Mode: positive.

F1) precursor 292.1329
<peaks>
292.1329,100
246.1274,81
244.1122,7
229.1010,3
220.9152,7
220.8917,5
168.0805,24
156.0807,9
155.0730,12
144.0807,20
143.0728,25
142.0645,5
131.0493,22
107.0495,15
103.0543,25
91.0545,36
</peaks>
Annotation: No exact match. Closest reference: 3-phenyl-2-pyrrolylpropanoic acid, O=C(O)C(Cc1ccccc1)n1cccc1 ([M+H]+ 216.1019), shifted by +76.0313 (+C6H4). That gives C19H17NO2 ([M+H]+). The formula is firmer than the structure. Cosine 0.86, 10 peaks. RT = 5.2 min.
Peak assignments: 91.0545 = C7H7+ | 103.0543 = C8H7+ | 107.0495 = C7H7O+ | 131.0493 = C9H7O+ | 144.0807 = C10H10N+ | 155.0730 = C11H9N+• | 156.0807 = C11H10N+ | 168.0805 = C12H10N+ | 229.1010 = C18H13+ (CH5NO2 lost) | 244.1122 = C18H14N+ (CH4O2 lost) | 246.1274 = C18H16N+ (CH2O2 lost) | 292.1329 = C19H18NO2+ (precursor)

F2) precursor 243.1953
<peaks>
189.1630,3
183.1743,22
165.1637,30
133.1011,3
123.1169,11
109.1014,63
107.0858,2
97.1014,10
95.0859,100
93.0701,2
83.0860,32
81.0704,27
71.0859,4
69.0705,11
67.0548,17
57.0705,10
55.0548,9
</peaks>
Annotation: The ion is C14H27O3+. Estimated probability 1.00. RT = 5.2 min.
Candidates for C14H26O3 [M+H]+, with the chance of each: [(Z)-12-hydroxydodec-9-enyl] acetate, CC(=O)OCCCCCCCCC=CCCO: 0.15 | other: 0.85
Peak assignments: 55.0548 = C4H7+ | 57.0705 = C4H9+ | 67.0548 = C5H7+ | 69.0705 = C5H9+ | 71.0859 = C5H11+ | 81.0704 = C6H9+ | 83.0860 = C6H11+ | 95.0859 = C7H11+ | 97.1014 = C7H13+ | 109.1014 = C8H13+ | 123.1169 = C9H15+ | 165.1637 = C12H21+ (C2H6O3 lost) | 183.1743 = C12H23O+ (C2H4O2 lost)

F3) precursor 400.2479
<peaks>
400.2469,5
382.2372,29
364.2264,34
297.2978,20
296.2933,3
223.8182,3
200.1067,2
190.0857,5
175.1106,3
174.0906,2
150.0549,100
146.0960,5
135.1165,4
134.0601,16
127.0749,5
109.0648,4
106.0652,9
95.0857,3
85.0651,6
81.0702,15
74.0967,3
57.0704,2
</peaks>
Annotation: Ion C24H34NO4+, likely [M+H]+ of C24H33NO4; structure open. Estimated probability 0.85. RT = 5.3 min.
Candidates for C24H33NO4 [M+H]+, with the chance of each: CC(=CCCC(C)=CCc1cc(C(=O)O)ccc1N)CCC=C(C)CCC(=O)O (in silico): 0.17 | other: 0.83
Peak assignments: 81.0702 = C6H9+ | 85.0651 = C5H9O+ | 106.0652 = C7H8N+ | 109.0648 = C7H9O+ | 127.0749 = C7H11O2+ | 134.0601 = C8H8NO+ | 146.0960 = C10H12N+ | 150.0549 = C8H8NO2+ | 190.0857 = C11H12NO2+ | 364.2264 = C24H30NO2+ (2 H2O lost) | 382.2372 = C24H32NO3+ (H2O lost) | 400.2469 = C24H34NO4+ (precursor)

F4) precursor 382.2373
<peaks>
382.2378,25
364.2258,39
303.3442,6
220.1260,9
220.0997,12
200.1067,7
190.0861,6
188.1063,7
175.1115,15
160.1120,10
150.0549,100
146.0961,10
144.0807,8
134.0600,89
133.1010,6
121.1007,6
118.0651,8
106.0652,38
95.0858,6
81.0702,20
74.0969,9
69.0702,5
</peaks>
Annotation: The ion is C24H32NO3+. Estimated probability 0.99. Possibly an in-source product of F3. RT = 5.3 min.
Peak assignments: 69.0702 = C5H9+ | 74.0969 = C4H12N+ | 81.0702 = C6H9+ | 95.0858 = C7H11+ | 106.0652 = C7H8N+ | 118.0651 = C8H8N+ | 121.1007 = C9H13+ | 133.1010 = C10H13+ | 134.0600 = C8H8NO+ | 144.0807 = C10H10N+ | 146.0961 = C10H12N+ | 150.0549 = C8H8NO2+ | 160.1120 = C11H14N+ | 175.1115 = C12H15O+ | 188.1063 = C12H14NO+ | 190.0861 = C11H12NO2+ | 200.1067 = C13H14NO+ | 382.2378 = C24H32NO3+ (precursor)

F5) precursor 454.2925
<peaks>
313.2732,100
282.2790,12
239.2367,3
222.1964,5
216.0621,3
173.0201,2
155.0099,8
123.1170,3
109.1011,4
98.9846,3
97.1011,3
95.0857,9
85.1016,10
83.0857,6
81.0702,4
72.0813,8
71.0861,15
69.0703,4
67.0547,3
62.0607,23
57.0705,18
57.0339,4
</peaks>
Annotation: LPE 16:0, C21H44NO7P, [M+H]+; lysophosphatidylethanolamine by its class-specific fragments. RT = 5.3 min.
Peak assignments: 57.0705 = C4H9+ | 62.0607 = C2H8NO+ | 71.0861 = C5H11+ | 72.0813 = C4H10N+ | 83.0857 = C6H11+ | 85.1016 = C6H13+ | 95.0857 = C7H11+ | 155.0099 = C3H8O5P+ | 282.2790 = C18H36NO+ | 313.2732 = C19H37O3+

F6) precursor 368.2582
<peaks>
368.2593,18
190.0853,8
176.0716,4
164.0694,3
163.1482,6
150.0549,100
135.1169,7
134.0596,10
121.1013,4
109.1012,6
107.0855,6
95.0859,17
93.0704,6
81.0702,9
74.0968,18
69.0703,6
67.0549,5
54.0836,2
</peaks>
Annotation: The ion is C24H34NO2+. Estimated probability 1.00. RT = 5.4 min.
Peak assignments: 67.0549 = C5H7+ | 69.0703 = C5H9+ | 74.0968 = C4H12N+ | 81.0702 = C6H9+ | 93.0704 = C7H9+ | 95.0859 = C7H11+ | 107.0855 = C8H11+ | 109.1012 = C8H13+ | 121.1013 = C9H13+ | 134.0596 = C8H8NO+ | 135.1169 = C10H15+ | 150.0549 = C8H8NO2+ | 163.1482 = C12H19+ | 368.2593 = C24H34NO2+ (precursor)

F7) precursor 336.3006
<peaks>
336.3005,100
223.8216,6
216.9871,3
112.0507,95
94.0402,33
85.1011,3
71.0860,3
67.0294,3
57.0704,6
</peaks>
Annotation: Ion C20H38N3O+, likely [M+H]+ of C20H37N3O; structure open. Estimated probability 0.99. RT = 5.4 min.
Candidates for C20H37N3O [M+H]+, with the chance of each: CCCCCCCCCCCCCCCCNC(=O)c1cnc[nH]1 (in silico): 0.08 | 6-(hexadecylamino)-1H-pyrimidin-2-one, CCCCCCCCCCCCCCCCNc1ccnc(=O)[nH]1: 0.06 | other: 0.86
Peak assignments: 57.0704 = C4H9+ | 94.0402 = C4H4N3+ | 112.0507 = C4H6N3O+ | 336.3005 = C20H38N3O+ (precursor)

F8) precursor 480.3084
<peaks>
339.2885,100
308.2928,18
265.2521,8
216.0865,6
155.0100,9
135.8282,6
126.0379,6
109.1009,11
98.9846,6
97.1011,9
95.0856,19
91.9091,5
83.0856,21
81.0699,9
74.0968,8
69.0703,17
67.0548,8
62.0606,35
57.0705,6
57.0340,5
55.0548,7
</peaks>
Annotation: LPE 18:1, C23H46NO7P, [M+H]+; lysophosphatidylethanolamine by its class-specific fragments. RT = 5.4 min.
Peak assignments: 55.0548 = C4H7+ | 57.0340 = C3H5O+ | 57.0705 = C4H9+ | 62.0606 = C2H8NO+ | 67.0548 = C5H7+ | 69.0703 = C5H9+ | 74.0968 = C4H12N+ | 81.0699 = C6H9+ | 83.0856 = C6H11+ | 95.0856 = C7H11+ | 97.1011 = C7H13+ | 98.9846 = H4O4P+ | 109.1009 = C8H13+ | 155.0100 = C3H8O5P+ | 265.2521 = C18H33O+

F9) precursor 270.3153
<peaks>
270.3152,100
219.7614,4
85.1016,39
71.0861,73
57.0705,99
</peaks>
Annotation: The ion is C18H40N+. Estimated probability 1.00. RT = 5.4 min.
Peak assignments: 57.0705 = C4H9+ | 71.0861 = C5H11+ | 85.1016 = C6H13+ | 270.3152 = C18H40N+ (precursor)

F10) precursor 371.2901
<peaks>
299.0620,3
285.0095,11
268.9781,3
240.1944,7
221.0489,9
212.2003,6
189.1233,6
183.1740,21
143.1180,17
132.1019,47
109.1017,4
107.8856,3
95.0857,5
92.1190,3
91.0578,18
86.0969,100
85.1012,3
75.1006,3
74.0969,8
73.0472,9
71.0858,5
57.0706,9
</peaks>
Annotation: The ion is C20H39N2O4+. Estimated probability 1.00. RT = 5.5 min.
Peak assignments: 57.0706 = C4H9+ | 71.0858 = C5H11+ | 74.0969 = C4H12N+ | 86.0969 = C5H12N+ | 95.0857 = C7H11+ | 132.1019 = C6H14NO2+ | 143.1180 = C7H15N2O+ | 183.1740 = C12H23O+ | 189.1233 = C8H17N2O3+ | 212.2003 = C13H26NO+

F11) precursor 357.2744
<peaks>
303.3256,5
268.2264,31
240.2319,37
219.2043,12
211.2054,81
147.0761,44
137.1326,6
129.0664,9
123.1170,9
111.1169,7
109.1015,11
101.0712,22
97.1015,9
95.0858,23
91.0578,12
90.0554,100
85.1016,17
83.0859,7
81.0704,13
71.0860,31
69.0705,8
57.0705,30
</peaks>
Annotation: Ion C19H37N2O4+, likely [M+H]+ of C19H36N2O4; structure open. Estimated probability 0.98. RT = 5.5 min.
Candidates for C19H36N2O4 [M+H]+, with the chance of each: CCCCCCCCCCCCCC(=O)NCC(=O)NC(C)C(=O)O (in silico): 0.13 | CCCCCCCCCCCCCC(=O)NC(C)C(=O)NCC(=O)O (in silico): 0.09 | other: 0.78
Peak assignments: 57.0705 = C4H9+ | 69.0705 = C5H9+ | 71.0860 = C5H11+ | 81.0704 = C6H9+ | 83.0859 = C6H11+ | 85.1016 = C6H13+ | 90.0554 = C3H8NO2+ | 95.0858 = C7H11+ | 97.1015 = C7H13+ | 101.0712 = C4H9N2O+ | 109.1015 = C8H13+ | 111.1169 = C8H15+ | 123.1170 = C9H15+ | 129.0664 = C5H9N2O2+ | 137.1326 = C10H17+ | 147.0761 = C5H11N2O3+ | 211.2054 = C14H27O+ | 240.2319 = C15H30NO+ | 268.2264 = C16H30NO2+ (C3H7NO2 lost)

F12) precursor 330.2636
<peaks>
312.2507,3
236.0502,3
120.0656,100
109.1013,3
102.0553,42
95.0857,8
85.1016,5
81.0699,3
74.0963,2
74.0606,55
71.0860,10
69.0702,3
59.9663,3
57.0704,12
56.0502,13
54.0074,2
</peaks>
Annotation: Ion C18H36NO4+, likely [M+H]+ of C18H35NO4; structure open. Estimated probability 0.99. RT = 5.5 min.
Candidates for C18H35NO4 [M+H]+, with the chance of each: 2-[2-hydroxyethyl(tetradecanoyl)amino]acetic acid, CCCCCCCCCCCCCC(=O)N(CCO)CC(=O)O: 0.43 | Thr-C14:0, CCCCCCCCCCCCCC(=O)NC(C(=O)O)C(C)O: 0.05 | other: 0.52
Peak assignments: 56.0502 = C3H6N+ | 57.0704 = C4H9+ | 71.0860 = C5H11+ | 74.0606 = C3H8NO+ | 85.1016 = C6H13+ | 95.0857 = C7H11+ | 102.0553 = C4H8NO2+ | 120.0656 = C4H10NO3+

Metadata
Organism or sample type: Pseudomonas donghuensis
MS platform: Q Exactive HF
Sample: strain: SVBP6
Study: Pseudomonas donghuensis - fungistatic metabolite - Kinetic profile
